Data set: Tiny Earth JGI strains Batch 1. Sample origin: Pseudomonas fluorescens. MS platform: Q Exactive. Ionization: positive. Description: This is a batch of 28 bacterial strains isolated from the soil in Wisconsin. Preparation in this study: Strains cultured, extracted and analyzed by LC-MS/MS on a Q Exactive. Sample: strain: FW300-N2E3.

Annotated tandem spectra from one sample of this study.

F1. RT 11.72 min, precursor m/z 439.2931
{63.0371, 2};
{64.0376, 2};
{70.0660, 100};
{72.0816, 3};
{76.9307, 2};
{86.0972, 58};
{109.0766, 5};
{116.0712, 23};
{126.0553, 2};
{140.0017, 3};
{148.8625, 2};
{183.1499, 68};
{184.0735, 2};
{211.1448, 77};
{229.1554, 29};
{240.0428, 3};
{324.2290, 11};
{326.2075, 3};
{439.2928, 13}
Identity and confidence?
Likely formula C22H38N4O5 ([M+H]+, ion C22H39N4O5+). Confidence 0.97.
Assigned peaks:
  70.0660 = C4H8N+
  86.0972 = C5H12N+
  109.0766 = C6H9N2+
  116.0712 = C5H10NO2+
  183.1499 = C10H19N2O+
  211.1448 = C11H19N2O2+
  229.1554 = C11H21N2O3+
  324.2290 = C17H30N3O3+
  439.2928 = C22H39N4O5+ precursor
Ranked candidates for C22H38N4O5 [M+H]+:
  CC(C)CC(N)C(=O)N1CCCC1C(=O)N1CCCC1C(=O)NC(CC(C)C)C(=O)O (4%)
  CCC(C)C(NC(=O)C1CCCN1C(=O)C1CCCN1C(=O)C(N)CC(C)C)C(=O)O (in silico) (4%)
  CCC(C)C(N)C(=O)N1CCCC1C(=O)N1CCCC1C(=O)NC(C(=O)O)C(C)CC (in silico) (3%)
  CCC(C)C(N)C(=O)N1CCCC1C(=O)N1CCCC1C(=O)NC(CC(C)C)C(=O)O (in silico) (3%)
  other (86%)

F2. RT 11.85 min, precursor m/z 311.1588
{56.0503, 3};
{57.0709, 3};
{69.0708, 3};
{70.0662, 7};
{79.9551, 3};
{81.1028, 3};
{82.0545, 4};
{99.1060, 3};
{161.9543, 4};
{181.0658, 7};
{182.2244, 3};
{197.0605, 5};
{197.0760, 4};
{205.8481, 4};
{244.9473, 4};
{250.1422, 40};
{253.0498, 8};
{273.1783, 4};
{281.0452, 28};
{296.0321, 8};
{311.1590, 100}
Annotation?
Unknown.

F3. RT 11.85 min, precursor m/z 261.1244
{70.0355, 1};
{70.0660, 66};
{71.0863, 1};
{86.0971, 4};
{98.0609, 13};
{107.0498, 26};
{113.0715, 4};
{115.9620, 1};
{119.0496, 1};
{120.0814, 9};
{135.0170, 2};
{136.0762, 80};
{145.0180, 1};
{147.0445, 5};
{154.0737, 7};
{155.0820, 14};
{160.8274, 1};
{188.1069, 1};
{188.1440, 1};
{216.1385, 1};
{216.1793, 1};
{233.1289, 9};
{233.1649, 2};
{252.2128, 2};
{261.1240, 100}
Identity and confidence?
Neutral formula C14H16N2O3 ([M+H]+); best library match cyclo(tyrosyl-prolyl), SMILES O=C1C(Cc2ccc(O)cc2)N=C(O)C2CCCN12.
Assigned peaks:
  70.0660 = C4H8N+ pyrrolinium (proline/pyrrolidine immonium)
  98.0609 = C5H8NO+
  107.0498 = C7H7O+ hydroxybenzyl
  113.0715 = C5H9N2O+
  119.0496 = C8H7O+
  136.0762 = C8H10NO+ tyrosine immonium
  147.0445 = C9H7O2+
  155.0820 = C7H11N2O2+ from *C1N=C(O)C2CCCN2C1=O
  188.1069 = C12H14NO+ loss of C2H3NO2
  233.1289 = C13H17N2O2+ loss of CO
  261.1240 = C14H17N2O3+ precursor

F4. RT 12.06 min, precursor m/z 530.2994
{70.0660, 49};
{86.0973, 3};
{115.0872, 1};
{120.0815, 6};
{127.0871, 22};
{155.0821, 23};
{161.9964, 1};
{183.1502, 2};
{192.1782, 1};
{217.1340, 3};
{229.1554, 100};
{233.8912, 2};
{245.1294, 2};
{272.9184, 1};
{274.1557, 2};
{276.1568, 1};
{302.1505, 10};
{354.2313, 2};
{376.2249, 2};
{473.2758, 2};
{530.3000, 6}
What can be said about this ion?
Likely formula C27H39N5O6 ([M+H]+, ion C27H40N5O6+). Class: Polypeptides. Confidence 0.98.
Assigned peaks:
  70.0660 = C4H8N+
  120.0815 = C8H10N+
  127.0871 = C6H11N2O+
  155.0821 = C7H11N2O2+
  229.1554 = C11H21N2O3+
  302.1505 = C16H20N3O3+
  530.3000 = C27H40N5O6+ precursor
Ranked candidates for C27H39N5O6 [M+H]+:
  CCC(C)C(NC(=O)C1CCCN1C(=O)C(Cc1ccccc1)NC(=O)C1CCCN1C(=O)CN)C(=O)O (49%)
  CC(C)CC(NC(=O)C1CCCN1C(=O)C(Cc1ccccc1)NC(=O)C1CCCN1C(=O)CN)C(=O)O (21%)
  other (30%)

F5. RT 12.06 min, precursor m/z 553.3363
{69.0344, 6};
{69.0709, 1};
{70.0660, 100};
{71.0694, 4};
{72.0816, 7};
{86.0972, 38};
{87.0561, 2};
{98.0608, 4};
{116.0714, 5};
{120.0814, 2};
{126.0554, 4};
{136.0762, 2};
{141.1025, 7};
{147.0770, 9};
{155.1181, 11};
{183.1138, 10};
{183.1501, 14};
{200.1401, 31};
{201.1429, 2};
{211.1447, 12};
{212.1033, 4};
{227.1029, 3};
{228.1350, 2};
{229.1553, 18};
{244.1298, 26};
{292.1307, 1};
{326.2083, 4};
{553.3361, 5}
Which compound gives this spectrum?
Likely formula C26H44N6O7 ([M+H]+, ion C26H45N6O7+). Confidence 0.93.
Assigned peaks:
  69.0344 = C4H5O+
  70.0660 = C4H8N+
  72.0816 = C4H10N+
  86.0972 = C5H12N+
  98.0608 = C5H8NO+
  116.0714 = C5H10NO2+
  126.0554 = C6H8NO2+
  141.1025 = C7H13N2O+
  147.0770 = C5H11N2O3+
  155.1181 = C8H15N2O+
  183.1138 = C9H15N2O2+
  183.1501 = C10H19N2O+
  200.1401 = C9H18N3O2+
  211.1447 = C11H19N2O2+
  229.1553 = C11H21N2O3+
  244.1298 = C10H18N3O4+
  326.2083 = C16H28N3O4+
  553.3361 = C26H45N6O7+ precursor

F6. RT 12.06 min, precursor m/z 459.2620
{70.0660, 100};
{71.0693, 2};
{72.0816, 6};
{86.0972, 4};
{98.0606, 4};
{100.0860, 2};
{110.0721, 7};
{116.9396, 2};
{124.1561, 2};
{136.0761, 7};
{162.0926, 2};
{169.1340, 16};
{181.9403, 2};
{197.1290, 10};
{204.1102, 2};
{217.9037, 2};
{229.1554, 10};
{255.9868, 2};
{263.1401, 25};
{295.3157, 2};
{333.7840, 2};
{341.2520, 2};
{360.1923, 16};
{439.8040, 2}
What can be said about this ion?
Likely formula C24H34N4O5 ([M+H]+, ion C24H35N4O5+). Confidence 0.96.
Assigned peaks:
  70.0660 = C4H8N+
  72.0816 = C4H10N+
  86.0972 = C5H12N+
  110.0721 = C5H8N3+
  136.0761 = C8H10NO+
  169.1340 = C9H17N2O+
  197.1290 = C10H17N2O2+
  229.1554 = C11H21N2O3+
  263.1401 = C14H19N2O3+
  360.1923 = C19H26N3O4+ loss of C5H9NO
Ranked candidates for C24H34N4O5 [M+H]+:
  CC(C)C(N)C(=O)N1CCCC1C(=O)N1CCCC1C(=O)NC(Cc1ccccc1)C(=O)O (in silico) (21%)
  other (79%)

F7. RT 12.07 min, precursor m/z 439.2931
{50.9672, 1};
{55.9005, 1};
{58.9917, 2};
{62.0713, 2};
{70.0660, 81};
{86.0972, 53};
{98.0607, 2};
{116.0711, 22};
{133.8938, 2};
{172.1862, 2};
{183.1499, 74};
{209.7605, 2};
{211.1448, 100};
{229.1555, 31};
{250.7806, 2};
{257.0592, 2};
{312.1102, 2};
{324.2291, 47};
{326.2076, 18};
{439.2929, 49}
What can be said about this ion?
Likely formula C22H38N4O5 ([M+H]+, ion C22H39N4O5+). Class: Polypeptides. Confidence 0.97.
Assigned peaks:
  70.0660 = C4H8N+
  86.0972 = C5H12N+
  116.0711 = C5H10NO2+
  183.1499 = C10H19N2O+
  211.1448 = C11H19N2O2+
  229.1555 = C11H21N2O3+
  324.2291 = C17H30N3O3+
  439.2929 = C22H39N4O5+ precursor
Ranked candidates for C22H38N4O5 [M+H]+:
  CC(C)CC(N)C(=O)N1CCCC1C(=O)NC(CC(C)C)C(=O)N1CCCC1C(=O)O (in silico) (7%)
  CCC(C)C(N)C(=O)N1CCCC1C(=O)NC(CC(C)C)C(=O)N1CCCC1C(=O)O (in silico) (4%)
  CCC(C)C(NC(=O)C1CCCN1C(=O)C(N)CC(C)C)C(=O)N1CCCC1C(=O)O (in silico) (3%)
  other (86%)

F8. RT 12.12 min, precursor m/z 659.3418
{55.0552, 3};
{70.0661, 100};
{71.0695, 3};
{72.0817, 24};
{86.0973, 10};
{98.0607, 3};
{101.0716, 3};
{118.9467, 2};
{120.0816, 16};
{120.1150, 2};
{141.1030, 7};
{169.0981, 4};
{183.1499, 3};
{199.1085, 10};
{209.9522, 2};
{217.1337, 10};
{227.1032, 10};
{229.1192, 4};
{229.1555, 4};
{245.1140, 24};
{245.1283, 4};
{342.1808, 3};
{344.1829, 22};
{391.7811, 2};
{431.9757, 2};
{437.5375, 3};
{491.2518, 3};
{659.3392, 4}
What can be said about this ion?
Likely formula C32H46N6O9 ([M+H]+, ion C32H47N6O9+). Class: Carboxylic acids and derivatives. Confidence 0.95.
Assigned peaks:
  70.0661 = C4H8N+
  72.0817 = C4H10N+
  86.0973 = C5H12N+
  120.0816 = C8H10N+
  141.1030 = C7H13N2O+
  169.0981 = C8H13N2O2+
  199.1085 = C9H15N2O3+
  217.1337 = C13H17N2O+
  227.1032 = C10H15N2O4+
  229.1192 = C10H17N2O4+
  229.1555 = C11H21N2O3+
  245.1140 = C10H17N2O5+
  344.1829 = C15H26N3O6+
  659.3392 = C32H47N6O9+ precursor
Ranked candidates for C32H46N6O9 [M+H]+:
  CC(N)C(=O)N1CCCC1C(=O)NC(Cc1ccccc1)C(=O)N1CCCC1C(=O)NC(CCC(=O)O)C(=O)NC(C(=O)O)C(C)C (in silico) (24%)
  other (76%)

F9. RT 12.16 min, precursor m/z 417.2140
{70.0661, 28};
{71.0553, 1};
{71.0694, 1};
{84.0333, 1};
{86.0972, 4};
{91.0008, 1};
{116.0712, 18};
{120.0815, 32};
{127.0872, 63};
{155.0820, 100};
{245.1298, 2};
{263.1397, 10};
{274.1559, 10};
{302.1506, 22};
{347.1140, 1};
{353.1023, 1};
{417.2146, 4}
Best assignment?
Likely formula C21H28N4O5 ([M+H]+, ion C21H29N4O5+). Class: Polypeptides. Confidence 1.00.
Assigned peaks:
  70.0661 = C4H8N+
  86.0972 = C5H12N+
  116.0712 = C5H10NO2+
  120.0815 = C8H10N+
  127.0872 = C6H11N2O+
  155.0820 = C7H11N2O2+
  263.1397 = C14H19N2O3+
  274.1559 = C15H20N3O2+
  302.1506 = C16H20N3O3+
  417.2146 = C21H29N4O5+ precursor
Ranked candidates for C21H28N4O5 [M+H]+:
  NCC(=O)N1CCCC1C(=O)NC(Cc1ccccc1)C(=O)N1CCCC1C(=O)O (in silico) (21%)
  other (79%)

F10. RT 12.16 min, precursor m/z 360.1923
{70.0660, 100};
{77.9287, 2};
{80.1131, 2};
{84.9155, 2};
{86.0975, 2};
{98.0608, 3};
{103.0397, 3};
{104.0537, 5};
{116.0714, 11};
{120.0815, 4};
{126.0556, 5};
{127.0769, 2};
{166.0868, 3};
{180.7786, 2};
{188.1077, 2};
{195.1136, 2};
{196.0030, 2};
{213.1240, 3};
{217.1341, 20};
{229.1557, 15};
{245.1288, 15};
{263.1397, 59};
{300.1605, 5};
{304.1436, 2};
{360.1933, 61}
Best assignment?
Composition C19H26N3O4+; not identified further. May be an in-source fragment. Confidence 1.00.
Assigned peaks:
  70.0660 = C4H8N+
  116.0714 = C5H10NO2+
  126.0556 = C6H8NO2+
  217.1341 = C13H17N2O+
  229.1557 = C11H21N2O3+
  245.1288 = C14H17N2O2+
  263.1397 = C14H19N2O3+ loss of C5H7NO
  300.1605 = C18H22NO3+ loss of CH4N2O
  360.1933 = C19H26N3O4+ precursor

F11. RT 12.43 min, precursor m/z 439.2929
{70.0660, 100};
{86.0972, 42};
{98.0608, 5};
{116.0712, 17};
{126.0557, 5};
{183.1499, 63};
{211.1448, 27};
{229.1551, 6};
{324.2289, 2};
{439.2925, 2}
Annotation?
Likely formula C22H38N4O5 ([M+H]+, ion C22H39N4O5+). Class: Polypeptides. Confidence 0.97.
Assigned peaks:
  70.0660 = C4H8N+
  86.0972 = C5H12N+
  98.0608 = C5H8NO+
  116.0712 = C5H10NO2+
  126.0557 = C6H8NO2+
  183.1499 = C10H19N2O+
  211.1448 = C11H19N2O2+
  229.1551 = C11H21N2O3+
  439.2925 = C22H39N4O5+ precursor
Ranked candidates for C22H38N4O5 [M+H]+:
  CC(C)CC(N)C(=O)N1CCCC1C(=O)N1CCCC1C(=O)NC(CC(C)C)C(=O)O (4%)
  CCC(C)C(NC(=O)C1CCCN1C(=O)C1CCCN1C(=O)C(N)CC(C)C)C(=O)O (in silico) (4%)
  CCC(C)C(N)C(=O)N1CCCC1C(=O)N1CCCC1C(=O)NC(C(=O)O)C(C)CC (in silico) (3%)
  CCC(C)C(N)C(=O)N1CCCC1C(=O)N1CCCC1C(=O)NC(CC(C)C)C(=O)O (in silico) (3%)
  other (86%)

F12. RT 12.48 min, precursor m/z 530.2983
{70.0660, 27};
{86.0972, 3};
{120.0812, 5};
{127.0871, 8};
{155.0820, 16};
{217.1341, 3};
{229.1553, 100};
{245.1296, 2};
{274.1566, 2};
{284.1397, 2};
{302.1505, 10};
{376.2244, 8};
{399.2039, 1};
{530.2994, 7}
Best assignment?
Likely formula C27H39N5O6 ([M+H]+, ion C27H40N5O6+). Confidence 0.99.
Assigned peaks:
  70.0660 = C4H8N+
  120.0812 = C8H10N+
  127.0871 = C6H11N2O+
  155.0820 = C7H11N2O2+
  229.1553 = C11H21N2O3+
  302.1505 = C16H20N3O3+
  376.2244 = C20H30N3O4+
  530.2994 = C27H40N5O6+ precursor
Ranked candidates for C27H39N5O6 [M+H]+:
  CCC(C)C(NC(=O)C1CCCN1C(=O)C(Cc1ccccc1)NC(=O)C1CCCN1C(=O)CN)C(=O)O (49%)
  CC(C)CC(NC(=O)C1CCCN1C(=O)C(Cc1ccccc1)NC(=O)C1CCCN1C(=O)CN)C(=O)O (21%)
  other (30%)

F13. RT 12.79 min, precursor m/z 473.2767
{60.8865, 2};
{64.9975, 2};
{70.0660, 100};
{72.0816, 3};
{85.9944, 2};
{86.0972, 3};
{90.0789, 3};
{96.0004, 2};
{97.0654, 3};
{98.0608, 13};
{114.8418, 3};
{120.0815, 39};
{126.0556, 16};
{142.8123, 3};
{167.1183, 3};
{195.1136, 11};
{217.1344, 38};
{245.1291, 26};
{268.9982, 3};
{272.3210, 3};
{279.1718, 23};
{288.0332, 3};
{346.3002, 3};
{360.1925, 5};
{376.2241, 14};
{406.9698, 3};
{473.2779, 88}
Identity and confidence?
Likely formula C25H36N4O5 ([M+H]+, ion C25H37N4O5+). Confidence 0.99.
Assigned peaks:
  70.0660 = C4H8N+
  98.0608 = C5H8NO+
  120.0815 = C8H10N+
  126.0556 = C6H8NO2+
  195.1136 = C10H15N2O2+
  217.1344 = C13H17N2O+
  245.1291 = C14H17N2O2+
  279.1718 = C15H23N2O3+
  360.1925 = C19H26N3O4+
  376.2241 = C20H30N3O4+ loss of C5H7NO
  473.2779 = C25H37N4O5+ precursor
Ranked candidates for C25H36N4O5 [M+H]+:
  CC(C)CC(NC(=O)C(Cc1ccccc1)NC(=O)C1CCCN1C(=O)C1CCCN1)C(=O)O (in silico) (16%)
  CCC(C)C(NC(=O)C(Cc1ccccc1)NC(=O)C1CCCN1C(=O)C1CCCN1)C(=O)O (in silico) (7%)
  other (77%)

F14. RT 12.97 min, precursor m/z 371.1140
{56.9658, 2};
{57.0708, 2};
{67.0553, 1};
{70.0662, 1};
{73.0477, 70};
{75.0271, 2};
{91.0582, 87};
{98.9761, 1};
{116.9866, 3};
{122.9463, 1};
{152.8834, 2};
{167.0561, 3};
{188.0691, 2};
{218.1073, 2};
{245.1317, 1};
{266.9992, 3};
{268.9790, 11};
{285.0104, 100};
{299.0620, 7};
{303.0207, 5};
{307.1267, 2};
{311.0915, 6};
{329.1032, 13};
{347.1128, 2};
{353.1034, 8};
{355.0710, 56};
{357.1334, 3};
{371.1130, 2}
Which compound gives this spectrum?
No annotation.

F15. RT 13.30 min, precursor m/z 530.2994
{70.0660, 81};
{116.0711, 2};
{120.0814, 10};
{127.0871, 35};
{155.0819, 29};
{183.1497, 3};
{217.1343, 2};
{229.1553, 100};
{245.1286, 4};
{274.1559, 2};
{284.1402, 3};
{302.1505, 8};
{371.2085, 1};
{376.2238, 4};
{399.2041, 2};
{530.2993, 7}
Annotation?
Likely formula C27H39N5O6 ([M+H]+, ion C27H40N5O6+). Confidence 0.99.
Assigned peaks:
  70.0660 = C4H8N+
  120.0814 = C8H10N+
  127.0871 = C6H11N2O+
  155.0819 = C7H11N2O2+
  229.1553 = C11H21N2O3+
  302.1505 = C16H20N3O3+
  376.2238 = C20H30N3O4+
  530.2993 = C27H40N5O6+ precursor
Ranked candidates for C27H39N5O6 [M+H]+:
  CCC(C)C(NC(=O)C1CCCN1C(=O)C(Cc1ccccc1)NC(=O)C1CCCN1C(=O)CN)C(=O)O (49%)
  CC(C)CC(NC(=O)C1CCCN1C(=O)C(Cc1ccccc1)NC(=O)C1CCCN1C(=O)CN)C(=O)O (21%)
  other (30%)

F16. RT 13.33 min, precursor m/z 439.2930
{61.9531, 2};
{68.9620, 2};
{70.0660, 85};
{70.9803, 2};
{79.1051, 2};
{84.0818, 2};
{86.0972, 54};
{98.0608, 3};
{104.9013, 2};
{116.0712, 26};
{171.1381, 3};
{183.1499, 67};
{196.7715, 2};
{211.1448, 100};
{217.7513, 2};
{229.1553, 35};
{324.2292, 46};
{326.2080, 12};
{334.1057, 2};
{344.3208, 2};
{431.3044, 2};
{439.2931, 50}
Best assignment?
Likely formula C22H38N4O5 ([M+H]+, ion C22H39N4O5+). Confidence 0.97.
Assigned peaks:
  70.0660 = C4H8N+
  86.0972 = C5H12N+
  116.0712 = C5H10NO2+
  183.1499 = C10H19N2O+
  211.1448 = C11H19N2O2+
  229.1553 = C11H21N2O3+
  324.2292 = C17H30N3O3+
  326.2080 = C16H28N3O4+
  439.2931 = C22H39N4O5+ precursor
Ranked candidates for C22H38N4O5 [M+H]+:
  CC(C)CC(N)C(=O)N1CCCC1C(=O)NC(CC(C)C)C(=O)N1CCCC1C(=O)O (in silico) (7%)
  CCC(C)C(N)C(=O)N1CCCC1C(=O)NC(CC(C)C)C(=O)N1CCCC1C(=O)O (in silico) (4%)
  CCC(C)C(NC(=O)C1CCCN1C(=O)C(N)CC(C)C)C(=O)N1CCCC1C(=O)O (in silico) (3%)
  other (86%)

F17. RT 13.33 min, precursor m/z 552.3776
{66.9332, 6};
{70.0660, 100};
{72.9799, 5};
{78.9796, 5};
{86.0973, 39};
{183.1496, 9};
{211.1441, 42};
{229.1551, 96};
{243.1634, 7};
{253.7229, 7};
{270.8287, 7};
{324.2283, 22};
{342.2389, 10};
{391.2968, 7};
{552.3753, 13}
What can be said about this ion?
Likely formula C28H49N5O6 ([M+H]+, ion C28H50N5O6+). Class: Carboxylic acids and derivatives. Confidence 0.98.
Assigned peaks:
  70.0660 = C4H8N+
  86.0973 = C5H12N+
  183.1496 = C10H19N2O+
  211.1441 = C11H19N2O2+
  229.1551 = C11H21N2O3+
  391.2968 = C23H39N2O3+
  552.3753 = C28H50N5O6+ precursor
Ranked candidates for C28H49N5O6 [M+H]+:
  CC(C)CC(N)C(=O)N1CCCC1C(=O)NC(CC(C)C)C(=O)N1CCCC1C(=O)NC(CC(C)C)C(=O)O (22%)
  CCC(C)C(N)C(=O)N1CCCC1C(=O)NC(C(=O)N1CCCC1C(=O)NC(C(=O)O)C(C)CC)C(C)CC (in silico) (14%)
  other (64%)

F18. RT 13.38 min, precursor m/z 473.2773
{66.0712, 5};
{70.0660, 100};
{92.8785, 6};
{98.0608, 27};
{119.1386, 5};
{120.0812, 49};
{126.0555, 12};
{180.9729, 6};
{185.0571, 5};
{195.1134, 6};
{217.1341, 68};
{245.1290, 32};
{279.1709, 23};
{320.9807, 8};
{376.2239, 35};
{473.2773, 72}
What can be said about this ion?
Likely formula C25H36N4O5 ([M+H]+, ion C25H37N4O5+). Confidence 0.99.
Assigned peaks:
  70.0660 = C4H8N+
  98.0608 = C5H8NO+
  120.0812 = C8H10N+
  126.0555 = C6H8NO2+
  185.0571 = C7H9N2O4+
  195.1134 = C10H15N2O2+
  217.1341 = C13H17N2O+
  245.1290 = C14H17N2O2+
  279.1709 = C15H23N2O3+
  376.2239 = C20H30N3O4+ loss of C5H7NO
  473.2773 = C25H37N4O5+ precursor
Ranked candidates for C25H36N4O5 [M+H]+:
  CC(C)CC(NC(=O)C(Cc1ccccc1)NC(=O)C1CCCN1C(=O)C1CCCN1)C(=O)O (in silico) (16%)
  CCC(C)C(NC(=O)C(Cc1ccccc1)NC(=O)C1CCCN1C(=O)C1CCCN1)C(=O)O (in silico) (7%)
  other (77%)

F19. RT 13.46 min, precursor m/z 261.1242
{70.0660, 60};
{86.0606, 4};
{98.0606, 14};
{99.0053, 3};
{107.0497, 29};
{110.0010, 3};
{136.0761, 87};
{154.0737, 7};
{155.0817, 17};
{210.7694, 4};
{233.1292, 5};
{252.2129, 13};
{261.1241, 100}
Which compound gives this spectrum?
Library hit: cyclo(tyrosyl-prolyl); C14H16N2O3; [M+H]+; O=C1C(Cc2ccc(O)cc2)N=C(O)C2CCCN12.
Assigned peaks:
  70.0660 = C4H8N+ pyrrolinium (proline/pyrrolidine immonium)
  98.0606 = C5H8NO+
  107.0497 = C7H7O+ hydroxybenzyl
  136.0761 = C8H10NO+ tyrosine immonium
  155.0817 = C7H11N2O2+ from *C1N=C(O)C2CCCN2C1=O
  233.1292 = C13H17N2O2+ loss of CO
  261.1241 = C14H17N2O3+ precursor

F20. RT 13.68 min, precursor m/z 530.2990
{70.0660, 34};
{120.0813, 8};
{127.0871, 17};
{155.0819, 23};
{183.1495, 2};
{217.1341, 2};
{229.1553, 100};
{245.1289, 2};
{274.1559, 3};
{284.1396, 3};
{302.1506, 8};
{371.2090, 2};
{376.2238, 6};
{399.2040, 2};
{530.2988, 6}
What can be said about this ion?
Likely formula C27H39N5O6 ([M+H]+, ion C27H40N5O6+). Class: Polypeptides. Confidence 0.99.
Assigned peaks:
  70.0660 = C4H8N+
  120.0813 = C8H10N+
  127.0871 = C6H11N2O+
  155.0819 = C7H11N2O2+
  229.1553 = C11H21N2O3+
  302.1506 = C16H20N3O3+
  376.2238 = C20H30N3O4+
  530.2988 = C27H40N5O6+ precursor
Ranked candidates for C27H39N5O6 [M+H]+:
  CCC(C)C(NC(=O)C1CCCN1C(=O)C(Cc1ccccc1)NC(=O)C1CCCN1C(=O)CN)C(=O)O (49%)
  CC(C)CC(NC(=O)C1CCCN1C(=O)C(Cc1ccccc1)NC(=O)C1CCCN1C(=O)CN)C(=O)O (21%)
  other (30%)

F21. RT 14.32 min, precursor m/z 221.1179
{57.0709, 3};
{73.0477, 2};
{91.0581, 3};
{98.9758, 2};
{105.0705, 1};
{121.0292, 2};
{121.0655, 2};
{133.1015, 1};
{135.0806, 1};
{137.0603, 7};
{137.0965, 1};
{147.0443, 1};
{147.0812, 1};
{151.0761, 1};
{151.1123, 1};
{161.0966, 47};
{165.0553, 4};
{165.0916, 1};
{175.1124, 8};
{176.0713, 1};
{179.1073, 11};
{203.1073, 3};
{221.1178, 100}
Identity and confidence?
Composition C13H17O3+; not identified further. Confidence 1.00.
Assigned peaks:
  57.0709 = C4H9+
  121.0292 = C7H5O2+
  137.0603 = C8H9O2+ loss of C5H8O
  161.0966 = C11H13O+ loss of C2H4O2
  165.0553 = C9H9O3+ loss of C4H8
  175.1124 = C12H15O+ loss of CH2O2
  179.1073 = C11H15O2+ loss of C2H2O
  203.1073 = C13H15O2+ loss of H2O
  221.1178 = C13H17O3+ precursor

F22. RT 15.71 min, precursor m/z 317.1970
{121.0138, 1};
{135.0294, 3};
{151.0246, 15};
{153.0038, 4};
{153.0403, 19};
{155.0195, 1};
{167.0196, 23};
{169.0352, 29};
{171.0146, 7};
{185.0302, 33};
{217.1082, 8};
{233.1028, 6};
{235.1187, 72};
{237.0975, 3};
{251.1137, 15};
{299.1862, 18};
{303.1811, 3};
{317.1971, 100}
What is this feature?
No confident match or formula.
